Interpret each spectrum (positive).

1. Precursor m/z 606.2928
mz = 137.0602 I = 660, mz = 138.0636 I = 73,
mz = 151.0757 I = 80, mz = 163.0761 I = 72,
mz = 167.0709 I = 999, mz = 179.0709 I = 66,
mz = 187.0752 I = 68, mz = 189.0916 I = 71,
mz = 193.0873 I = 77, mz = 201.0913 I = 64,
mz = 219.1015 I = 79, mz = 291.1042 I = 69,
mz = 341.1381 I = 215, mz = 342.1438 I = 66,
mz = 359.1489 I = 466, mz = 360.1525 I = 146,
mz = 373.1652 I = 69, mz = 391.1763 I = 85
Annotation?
Ion C31H44NO11+, likely [M+NH4]+ of C31H40O11; structure open. Retention 12.6 min.
Peak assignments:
- m/z 137.0602 C8H9O2+
- m/z 151.0757 C9H11O2+
- m/z 163.0761 C10H11O2+
- m/z 167.0709 C9H11O3+
- m/z 179.0709 C10H11O3+
- m/z 189.0916 C12H13O2+
- m/z 193.0873 C11H13O3+
- m/z 201.0913 C13H13O2+
- m/z 391.1763 C21H27O7+

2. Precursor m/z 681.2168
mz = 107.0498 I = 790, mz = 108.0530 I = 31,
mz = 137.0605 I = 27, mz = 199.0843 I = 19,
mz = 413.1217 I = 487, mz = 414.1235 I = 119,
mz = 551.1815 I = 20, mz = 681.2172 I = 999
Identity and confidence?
Ion C33H38NaO14+, likely [M+Na]+ of C33H38O14; structure open. Retention 12.5 min.
Peak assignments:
- m/z 107.0498 C7H7O+
- m/z 413.1217 C20H22NaO8+
- m/z 681.2172 C33H38NaO14+ (precursor)

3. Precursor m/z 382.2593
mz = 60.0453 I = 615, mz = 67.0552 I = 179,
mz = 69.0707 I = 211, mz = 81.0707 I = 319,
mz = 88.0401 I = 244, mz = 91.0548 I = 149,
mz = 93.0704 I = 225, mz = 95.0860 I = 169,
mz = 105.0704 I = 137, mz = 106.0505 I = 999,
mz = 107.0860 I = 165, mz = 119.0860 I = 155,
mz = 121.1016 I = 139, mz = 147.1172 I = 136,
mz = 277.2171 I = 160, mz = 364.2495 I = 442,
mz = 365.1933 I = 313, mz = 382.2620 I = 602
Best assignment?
The ion is C21H36NO5+. Retention 12.7 min.
Peak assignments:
- m/z 60.0453 C2H6NO+
- m/z 67.0552 C5H7+
- m/z 69.0707 C5H9+
- m/z 81.0707 C6H9+
- m/z 88.0401 C3H6NO2+
- m/z 91.0548 C7H7+
- m/z 93.0704 C7H9+
- m/z 95.0860 C7H11+
- m/z 105.0704 C8H9+
- m/z 106.0505 C3H8NO3+
- m/z 107.0860 C8H11+
- m/z 119.0860 C9H11+
- m/z 121.1016 C9H13+
- m/z 147.1172 C11H15+
- m/z 277.2171 C18H29O2+
- m/z 364.2495 C21H34NO4+ loss of H2O
- m/z 382.2620 C21H36NO5+ (precursor)

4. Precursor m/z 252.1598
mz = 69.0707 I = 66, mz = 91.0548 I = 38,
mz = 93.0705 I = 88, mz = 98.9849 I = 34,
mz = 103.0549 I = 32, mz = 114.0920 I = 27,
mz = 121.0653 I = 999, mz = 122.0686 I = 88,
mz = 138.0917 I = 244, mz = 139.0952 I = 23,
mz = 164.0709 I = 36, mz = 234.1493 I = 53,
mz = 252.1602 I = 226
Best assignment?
Level 3: related to the [M+H]+ ion of 3-hydroxypentanoyl tyramine, CCC(O)CC(=O)NCCc1ccc(O)cc1, with +CH2 (+14.0157 Da). Likely C14H21NO3, observed as [M+H]+. Reads as one more CH2 (methylated form or homolog). The formula is firmer than the structure. Retention 12.6 min.
Peak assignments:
- m/z 69.0707 C5H9+
- m/z 91.0548 C7H7+
- m/z 93.0705 C7H9+
- m/z 103.0549 C8H7+
- m/z 114.0920 C6H12NO+
- m/z 121.0653 C8H9O+
- m/z 138.0917 C8H12NO+
- m/z 164.0709 C9H10NO2+ loss of C5H12O
- m/z 234.1493 C14H20NO2+ loss of H2O
- m/z 252.1602 C14H22NO3+ (precursor)

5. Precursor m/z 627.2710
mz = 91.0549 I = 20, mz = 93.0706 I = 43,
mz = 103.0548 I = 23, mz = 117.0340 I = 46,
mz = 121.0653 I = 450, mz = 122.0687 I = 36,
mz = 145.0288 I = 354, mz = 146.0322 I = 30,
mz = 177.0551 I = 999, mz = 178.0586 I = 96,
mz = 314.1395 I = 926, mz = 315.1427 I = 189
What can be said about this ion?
The ion is C36H39N2O8+. Likely class: Phenols. Retention 12.6 min.
Peak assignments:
- m/z 93.0706 C7H9+
- m/z 117.0340 C8H5O+
- m/z 121.0653 C8H9O+
- m/z 145.0288 C9H5O2+
- m/z 177.0551 C10H9O3+
- m/z 314.1395 C18H20NO4+

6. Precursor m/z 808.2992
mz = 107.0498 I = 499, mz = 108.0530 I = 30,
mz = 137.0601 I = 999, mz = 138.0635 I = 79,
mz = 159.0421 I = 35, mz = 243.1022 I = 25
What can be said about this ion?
Unknown. Retention 12.7 min.

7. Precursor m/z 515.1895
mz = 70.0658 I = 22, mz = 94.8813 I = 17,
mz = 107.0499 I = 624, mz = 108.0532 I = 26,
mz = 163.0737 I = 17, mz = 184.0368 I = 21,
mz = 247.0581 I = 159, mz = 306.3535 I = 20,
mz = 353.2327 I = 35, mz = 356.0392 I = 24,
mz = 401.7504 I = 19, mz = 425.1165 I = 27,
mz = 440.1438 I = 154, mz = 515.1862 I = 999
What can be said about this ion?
No annotation. Retention 12.6 min.

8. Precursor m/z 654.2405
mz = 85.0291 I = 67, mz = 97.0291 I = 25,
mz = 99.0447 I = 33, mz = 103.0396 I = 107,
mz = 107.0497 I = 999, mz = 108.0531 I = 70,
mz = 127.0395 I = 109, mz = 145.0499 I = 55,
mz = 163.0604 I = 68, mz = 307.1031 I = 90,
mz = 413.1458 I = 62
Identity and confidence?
Ion C30H40NO15+, likely [M+NH4]+ of C30H36O15; structure open. Retention 12.5 min.
Peak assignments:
- m/z 85.0291 C4H5O2+
- m/z 103.0396 C4H7O3+
- m/z 107.0497 C7H7O+
- m/z 127.0395 C6H7O3+
- m/z 145.0499 C6H9O4+
- m/z 163.0604 C6H11O5+
- m/z 307.1031 C12H19O9+
- m/z 413.1458 C19H25O10+

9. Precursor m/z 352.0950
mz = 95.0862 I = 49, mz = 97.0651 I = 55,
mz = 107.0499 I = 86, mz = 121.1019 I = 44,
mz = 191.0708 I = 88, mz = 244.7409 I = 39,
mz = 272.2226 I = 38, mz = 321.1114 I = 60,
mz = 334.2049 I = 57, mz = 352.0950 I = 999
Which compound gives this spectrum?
feruloyltyramine, COc1cc(C=CC(=O)NCCc2ccc(O)cc2)ccc1O; C18H19NO4, [M+K]+. No standard was run. Another ion of the same compound would help confirm this. Retention 12.6 min.
Peak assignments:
- m/z 95.0862 C7H11+
- m/z 97.0651 C6H9O+
- m/z 107.0499 C7H7O+ hydroxybenzyl
- m/z 121.1019 C9H13+
- m/z 191.0708 C11H11O3+
- m/z 352.0950 C18H19KNO4+ (precursor)

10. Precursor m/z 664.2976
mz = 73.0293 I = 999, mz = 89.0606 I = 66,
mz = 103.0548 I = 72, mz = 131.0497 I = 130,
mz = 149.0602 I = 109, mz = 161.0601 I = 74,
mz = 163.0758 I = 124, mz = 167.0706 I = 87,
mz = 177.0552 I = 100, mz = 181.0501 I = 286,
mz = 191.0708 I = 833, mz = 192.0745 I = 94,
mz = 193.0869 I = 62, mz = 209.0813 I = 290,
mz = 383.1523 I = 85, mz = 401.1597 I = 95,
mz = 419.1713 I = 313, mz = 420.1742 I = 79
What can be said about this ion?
Ion C33H46NO13+, likely [M+NH4]+ of C33H42O13; structure open. Retention 12.6 min.
Peak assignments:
- m/z 73.0293 C3H5O2+
- m/z 89.0606 C4H9O2+
- m/z 103.0548 C8H7+
- m/z 131.0497 C9H7O+
- m/z 149.0602 C9H9O2+
- m/z 161.0601 C10H9O2+
- m/z 163.0758 C10H11O2+
- m/z 167.0706 C9H11O3+
- m/z 177.0552 C10H9O3+
- m/z 181.0501 C9H9O4+
- m/z 191.0708 C11H11O3+
- m/z 193.0869 C11H13O3+
- m/z 209.0813 C11H13O4+
- m/z 419.1713 C22H27O8+

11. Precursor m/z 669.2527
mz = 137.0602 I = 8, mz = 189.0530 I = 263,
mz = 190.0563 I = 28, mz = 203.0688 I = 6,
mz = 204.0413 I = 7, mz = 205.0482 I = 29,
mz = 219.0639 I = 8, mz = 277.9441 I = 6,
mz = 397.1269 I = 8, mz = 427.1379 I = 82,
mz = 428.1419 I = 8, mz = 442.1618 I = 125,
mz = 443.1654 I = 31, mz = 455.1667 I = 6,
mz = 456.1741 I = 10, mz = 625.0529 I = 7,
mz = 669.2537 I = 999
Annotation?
Ion C33H42NaO13+, likely [M+Na]+ of C33H42O13; structure open. Retention 12.6 min.
Candidates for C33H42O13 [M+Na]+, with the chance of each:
- COc1cc(CC2COC(c3cc(OC)c(OC(CO)C(O)c4cc(OC)c(O)c(OC)c4)c(OC)c3)C2CO)cc(OC)c1O (in silico) (0.13)
- other (0.87)
Peak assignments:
- m/z 189.0530 C9H10NaO3+
- m/z 205.0482 C9H10NaO4+
- m/z 427.1379 C21H24NaO8+
- m/z 442.1618 C22H27NaO8+•
- m/z 669.2537 C33H42NaO13+ (precursor)

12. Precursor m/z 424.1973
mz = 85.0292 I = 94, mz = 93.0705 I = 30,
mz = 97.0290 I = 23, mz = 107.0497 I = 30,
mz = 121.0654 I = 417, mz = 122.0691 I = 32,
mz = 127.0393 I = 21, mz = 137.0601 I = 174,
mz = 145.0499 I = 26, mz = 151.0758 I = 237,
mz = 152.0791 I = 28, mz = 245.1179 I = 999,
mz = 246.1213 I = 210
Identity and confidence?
Ion C21H30NO8+, likely [M+NH4]+ of C21H26O8; structure open. Retention 12.7 min.
Peak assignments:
- m/z 85.0292 C4H5O2+
- m/z 121.0654 C8H9O+
- m/z 137.0601 C8H9O2+
- m/z 151.0758 C9H11O2+
- m/z 245.1179 C15H17O3+

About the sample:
Species: Cyrtopodium glutiniferum
MS platform: Q Exactive Plus
Preparation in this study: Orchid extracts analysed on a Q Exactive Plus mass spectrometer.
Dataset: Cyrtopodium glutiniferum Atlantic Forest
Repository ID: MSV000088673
